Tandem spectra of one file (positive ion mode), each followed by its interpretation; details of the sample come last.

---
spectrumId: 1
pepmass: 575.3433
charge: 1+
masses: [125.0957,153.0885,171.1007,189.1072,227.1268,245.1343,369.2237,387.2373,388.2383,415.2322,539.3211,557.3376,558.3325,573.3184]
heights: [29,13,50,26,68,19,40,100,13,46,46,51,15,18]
label: ["C8H13O+",null,"C9H15O3+",null,"C12H19O4+",null,"C20H33O6+","C20H35O7+ loss of C9H16O4",null,"C21H35O8+ loss of C8H16O3",null,null,null,null]
Result: Likely formula C29H50O11 ([M+H]+, ion C29H51O11+). It comes off at 5.0 min.

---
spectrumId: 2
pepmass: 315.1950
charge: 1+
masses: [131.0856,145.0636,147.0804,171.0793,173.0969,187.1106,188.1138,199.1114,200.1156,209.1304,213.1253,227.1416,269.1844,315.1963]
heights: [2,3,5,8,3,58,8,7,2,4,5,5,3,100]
label: ["C10H11+ loss of C10H16O3","C10H9O+ loss of C10H18O2","C10H11O+ loss of C10H16O2","C12H11O+ loss of C8H16O2",null,"C13H15O+ loss of C7H12O2",null,"C14H15O+ loss of C6H12O2",null,"C16H17+ loss of C4H10O3","C15H17O+ loss of C5H10O2","C16H19O+ loss of C4H8O2",null,"precursor"]
Result: [M+H]+, C20H26O3, CC(C)c1ccc2c(c1)C(=O)CC1C(C)(C(=O)O)CCCC21C, 1,4a-dimethyl-9-oxo-7-propan-2-yl-3,4,10,10a-tetrahydro-2H-phenanthrene-1-carboxylic acid [level 2]. It comes off at 5.5 min.

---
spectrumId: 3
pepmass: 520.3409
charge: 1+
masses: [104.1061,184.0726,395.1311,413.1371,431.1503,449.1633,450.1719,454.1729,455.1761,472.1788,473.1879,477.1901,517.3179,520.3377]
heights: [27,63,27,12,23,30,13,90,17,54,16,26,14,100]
label: ["C5H14NO+","C5H15NO4P+",null,null,null,null,null,null,null,null,null,null,null,"precursor"]
Result: Lipid: LPC 18:2 (C26H50NO7P, [M+H]+). It comes off at 5.8 min.

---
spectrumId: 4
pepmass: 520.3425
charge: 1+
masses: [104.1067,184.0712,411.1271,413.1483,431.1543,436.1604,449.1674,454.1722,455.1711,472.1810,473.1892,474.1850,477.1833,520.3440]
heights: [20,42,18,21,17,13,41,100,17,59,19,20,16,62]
label: ["C5H14NO+","C9H12O4+•",null,null,null,null,null,null,null,null,null,null,null,null]
Result: Level 3: LPC 18:2 | C26H50NO7P | [M+H]+. It comes off at 5.8 min.

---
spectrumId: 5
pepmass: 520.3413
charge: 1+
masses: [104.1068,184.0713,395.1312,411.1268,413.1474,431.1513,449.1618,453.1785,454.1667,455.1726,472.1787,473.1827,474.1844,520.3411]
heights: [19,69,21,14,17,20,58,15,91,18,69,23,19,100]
label: ["C5H14NO+","C9H12O4+•",null,null,null,null,null,null,null,null,null,null,null,"precursor"]
Result: Level 3: LPC 18:2 | C26H50NO7P | [M+H]+. The chain is known only by its carbons and double bonds. It comes off at 5.9 min.

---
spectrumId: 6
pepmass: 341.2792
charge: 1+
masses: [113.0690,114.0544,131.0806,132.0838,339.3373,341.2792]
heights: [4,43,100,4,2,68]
label: [null,"C5H8NO2+","C5H11N2O2+",null,null,"precursor"]
Result: Likely formula C19H36N2O3 ([M+H]+, ion C19H37N2O3+). It comes off at 6.0 min.
Candidates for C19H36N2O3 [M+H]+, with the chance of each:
- CCCCCCCCCCCCCC(=O)NCCN1CCOC1=O (in silico), p=0.16
- something else, p=0.84

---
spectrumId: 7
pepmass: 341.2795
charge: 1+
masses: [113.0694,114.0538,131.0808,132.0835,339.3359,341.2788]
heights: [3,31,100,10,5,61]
label: [null,"C5H8NO2+","C5H11N2O2+",null,null,"precursor"]
Result: Likely formula C19H36N2O3 ([M+H]+, ion C19H37N2O3+). It comes off at 6.1 min.
Candidates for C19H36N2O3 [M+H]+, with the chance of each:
- CCCCCCCCCCCCCC(=O)NCCN1CCOC1=O (in silico), p=0.16
- something else, p=0.84

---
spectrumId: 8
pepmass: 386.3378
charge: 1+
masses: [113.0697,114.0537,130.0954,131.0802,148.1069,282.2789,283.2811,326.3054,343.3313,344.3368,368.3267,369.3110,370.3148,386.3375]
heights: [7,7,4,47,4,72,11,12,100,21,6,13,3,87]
label: ["C5H9N2O+","C5H8NO2+",null,"C5H11N2O2+","C5H14N3O2+","C18H36NO+ loss of C3H8N2O2",null,null,"C20H43N2O2+ loss of HNCO",null,"C21H42N3O2+ loss of H2O",null,null,"precursor"]
Result: Likely formula C21H43N3O3 ([M+H]+, ion C21H44N3O3+). It comes off at 6.2 min.
Candidates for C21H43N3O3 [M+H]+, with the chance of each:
- CCCCCCCCCCCCCCCC(=O)NCCN(CCO)C(N)=O (in silico), p=0.21
- something else, p=0.79

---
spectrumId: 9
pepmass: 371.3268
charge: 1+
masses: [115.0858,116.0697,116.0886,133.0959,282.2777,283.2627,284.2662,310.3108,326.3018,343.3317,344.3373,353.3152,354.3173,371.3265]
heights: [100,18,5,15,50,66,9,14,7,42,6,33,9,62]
label: ["C5H11N2O+","C5H10NO2+",null,"C5H13N2O2+","C18H36NO+ loss of C3H7NO2","C18H35O2+ loss of C3H8N2O",null,null,null,null,null,"C21H41N2O2+ loss of H2O",null,"precursor"]
Result: Ion formula C21H43N2O3+; adduct and structure open. It comes off at 6.3 min.

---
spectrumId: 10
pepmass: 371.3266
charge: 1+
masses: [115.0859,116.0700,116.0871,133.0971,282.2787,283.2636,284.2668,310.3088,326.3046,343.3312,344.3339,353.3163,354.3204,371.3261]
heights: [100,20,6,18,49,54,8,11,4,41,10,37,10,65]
label: ["C5H11N2O+","C5H10NO2+",null,"C5H13N2O2+","C18H36NO+ loss of C3H7NO2",null,null,"C20H40NO+ loss of CH3NO2",null,"C20H43N2O2+ loss of CO",null,null,null,"precursor"]
Result: Ion formula C21H43N2O3+; adduct and structure open. It comes off at 6.3 min.

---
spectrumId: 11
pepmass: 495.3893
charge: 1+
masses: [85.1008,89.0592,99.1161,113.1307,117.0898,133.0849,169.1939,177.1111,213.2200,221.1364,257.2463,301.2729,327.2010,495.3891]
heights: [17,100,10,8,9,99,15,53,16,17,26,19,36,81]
label: ["C6H13+","C4H9O2+","C7H15+",null,"C6H13O2+","C6H13O3+","C12H25+","C8H17O4+",null,"C10H21O5+","C16H33O2+",null,"C14H31O8+ loss of C12H24","precursor"]
Result: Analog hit: Laureth-5 | CCCCCCCCCCCCOCCOCCOCCOCCOCCO | [M+H]+ | delta +88.0524 | +C4H8O2. (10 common, 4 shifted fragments) Likely C26H54O8, observed as [M+H]+. The link is tentative. It comes off at 6.4 min.

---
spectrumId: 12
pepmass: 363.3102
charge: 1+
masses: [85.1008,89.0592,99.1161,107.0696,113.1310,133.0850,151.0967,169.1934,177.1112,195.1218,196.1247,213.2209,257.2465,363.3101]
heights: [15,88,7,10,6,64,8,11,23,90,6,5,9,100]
label: [null,null,null,null,null,null,null,"C12H25+ loss of C8H18O5",null,"C8H19O5+ loss of C12H24",null,"C14H29O+ loss of C6H14O4","C16H33O2+ loss of C4H10O3","precursor"]
Result: Level 3: C20H42O5 | [M+H]+ | 3,6,9,12-Tetraoxatetracosan-1-ol or isomer | CCCCCCCCCCCCOCCOCCOCCOCCO Chain, branch and double-bond positions are not determined. It comes off at 6.5 min.

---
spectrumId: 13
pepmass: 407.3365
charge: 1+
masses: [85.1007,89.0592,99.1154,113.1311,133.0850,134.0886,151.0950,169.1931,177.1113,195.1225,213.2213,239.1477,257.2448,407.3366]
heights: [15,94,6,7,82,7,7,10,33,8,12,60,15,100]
label: ["C6H13+",null,"C7H15+","C8H17+",null,null,"C6H15O4+",null,null,"C8H19O5+",null,"C10H23O6+ loss of C12H24",null,"precursor"]
Result: [M+H]+ of C22H46O6. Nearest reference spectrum Laureth-5, CCCCCCCCCCCCOCCOCCOCCOCCOCCO; the fit is partial, so an isomer is as likely. Branching and double-bond position are not determined by this spectrum. It comes off at 6.5 min.

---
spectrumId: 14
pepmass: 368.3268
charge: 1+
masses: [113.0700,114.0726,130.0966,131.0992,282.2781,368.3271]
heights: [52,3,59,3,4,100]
label: ["C5H9N2O+",null,"C5H12N3O+",null,"C18H36NO+ loss of C3H6N2O","precursor"]
Result: Likely formula C21H41N3O2 ([M+H]+, ion C21H42N3O2+). It comes off at 6.5 min.
Candidates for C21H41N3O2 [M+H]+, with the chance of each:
- CCCCCCCCCCCCCCCC(=O)NCCN1CCNC1=O (in silico), p=0.24
- something else, p=0.76

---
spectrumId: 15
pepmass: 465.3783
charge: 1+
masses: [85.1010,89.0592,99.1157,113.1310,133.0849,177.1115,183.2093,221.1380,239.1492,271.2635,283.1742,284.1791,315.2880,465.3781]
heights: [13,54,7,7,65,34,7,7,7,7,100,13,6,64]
label: ["C6H13+",null,"C7H15+","C8H17+",null,null,"C13H27+",null,null,null,"C12H27O7+ loss of C13H26",null,"C19H39O3+ loss of C6H14O4","precursor"]
Result: Likely formula C25H52O7 ([M+H]+, ion C25H53O7+). It comes off at 6.6 min.
Candidates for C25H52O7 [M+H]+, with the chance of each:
- CCCCCCCCCCCCCOCCOCCOCCOCCOCCOCCO, p=0.34
- CC(C)CCCCCCCCCCOCCOCCOCCOCCOCCOCCO, p=0.13
- something else, p=0.53

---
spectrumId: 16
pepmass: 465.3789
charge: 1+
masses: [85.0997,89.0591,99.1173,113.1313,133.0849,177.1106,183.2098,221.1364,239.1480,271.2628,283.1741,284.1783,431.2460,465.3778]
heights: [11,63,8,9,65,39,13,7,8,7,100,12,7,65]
label: [null,null,null,"C8H17+",null,null,"C13H27+",null,"C10H23O6+","C17H35O2+ loss of C8H18O5","C12H27O7+ loss of C13H26",null,null,"precursor"]
Result: Likely formula C25H52O7 ([M+H]+, ion C25H53O7+). It comes off at 6.6 min.
Candidates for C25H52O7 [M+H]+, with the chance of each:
- CCCCCCCCCCCCCOCCOCCOCCOCCOCCOCCO, p=0.34
- CC(C)CCCCCCCCCCOCCOCCOCCOCCOCCOCCO, p=0.13
- something else, p=0.53

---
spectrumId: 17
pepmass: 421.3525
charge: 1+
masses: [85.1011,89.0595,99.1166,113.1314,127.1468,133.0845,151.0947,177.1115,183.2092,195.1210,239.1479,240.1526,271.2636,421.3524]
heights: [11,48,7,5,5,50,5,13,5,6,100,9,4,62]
label: ["C6H13+",null,"C7H15+","C8H17+","C9H19+",null,"C6H15O4+",null,"C13H27+","C8H19O5+","C10H23O6+ loss of C13H26",null,null,"precursor"]
Result: Likely formula C23H48O6 ([M+H]+, ion C23H49O6+). Class: Organooxygen compounds. It comes off at 6.6 min.
Candidates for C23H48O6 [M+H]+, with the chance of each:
- 2-[2-[2-[2-(2-tridecoxyethoxy)ethoxy]ethoxy]ethoxy]ethanol, CCCCCCCCCCCCCOCCOCCOCCOCCOCCO, p=0.46
- CC(C)CC(C)CC(C)CC(C)COCCOCCOCCOCCOCCO, p=0.04
- CC(C)CC(C)CCCC(C)CCOCCOCCOCCOCCOCCO, p=0.03
- something else, p=0.47

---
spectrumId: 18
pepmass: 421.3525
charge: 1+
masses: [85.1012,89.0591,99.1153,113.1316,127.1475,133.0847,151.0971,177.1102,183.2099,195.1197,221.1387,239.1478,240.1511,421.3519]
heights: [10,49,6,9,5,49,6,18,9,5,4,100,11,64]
label: ["C6H13+",null,"C7H15+","C8H17+","C9H19+",null,null,null,"C13H27+",null,null,"C10H23O6+ loss of C13H26",null,"precursor"]
Result: Level 3: related to the [M+H]+ ion of Laureth-5, CCCCCCCCCCCCOCCOCCOCCOCCOCCO, with +CH2 (+14.0157 Da). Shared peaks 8, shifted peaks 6. So [M+H]+ of C23H48O6. Suggests one more CH2 (methylated form or homolog). The link is tentative. It comes off at 6.6 min.

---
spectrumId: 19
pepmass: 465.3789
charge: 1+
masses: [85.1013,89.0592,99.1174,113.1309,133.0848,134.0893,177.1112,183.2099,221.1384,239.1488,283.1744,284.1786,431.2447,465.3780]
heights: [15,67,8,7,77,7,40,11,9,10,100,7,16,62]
label: ["C6H13+",null,null,"C8H17+",null,null,null,"C13H27+",null,null,"C12H27O7+ loss of C13H26",null,null,"precursor"]
Result: Likely formula C25H52O7 ([M+H]+, ion C25H53O7+). It comes off at 6.6 min.
Candidates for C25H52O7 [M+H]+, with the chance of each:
- CCCCCCCCCCCCCOCCOCCOCCOCCOCCOCCO, p=0.34
- CC(C)CCCCCCCCCCOCCOCCOCCOCCOCCOCCO, p=0.13
- something else, p=0.53

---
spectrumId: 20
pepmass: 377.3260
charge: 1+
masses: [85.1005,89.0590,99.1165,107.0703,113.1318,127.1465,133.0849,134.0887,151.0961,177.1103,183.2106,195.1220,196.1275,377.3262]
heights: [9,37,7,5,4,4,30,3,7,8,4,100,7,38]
label: ["C6H13+",null,"C7H15+","C4H11O3+","C8H17+","C9H19+",null,null,"C6H15O4+",null,null,"C8H19O5+ loss of C13H26",null,"precursor"]
Result: Likely formula C21H44O5 ([M+H]+, ion C21H45O5+). It comes off at 6.6 min.
Candidates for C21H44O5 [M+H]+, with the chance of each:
- 2-[2-[2-(2-tridecoxyethoxy)ethoxy]ethoxy]ethanol, CCCCCCCCCCCCCOCCOCCOCCOCCO, p=0.43
- 2-[2-[2-[2-(11-methyldodecoxy)ethoxy]ethoxy]ethoxy]ethanol, CC(C)CCCCCCCCCCOCCOCCOCCOCCO, p=0.05
- something else, p=0.52
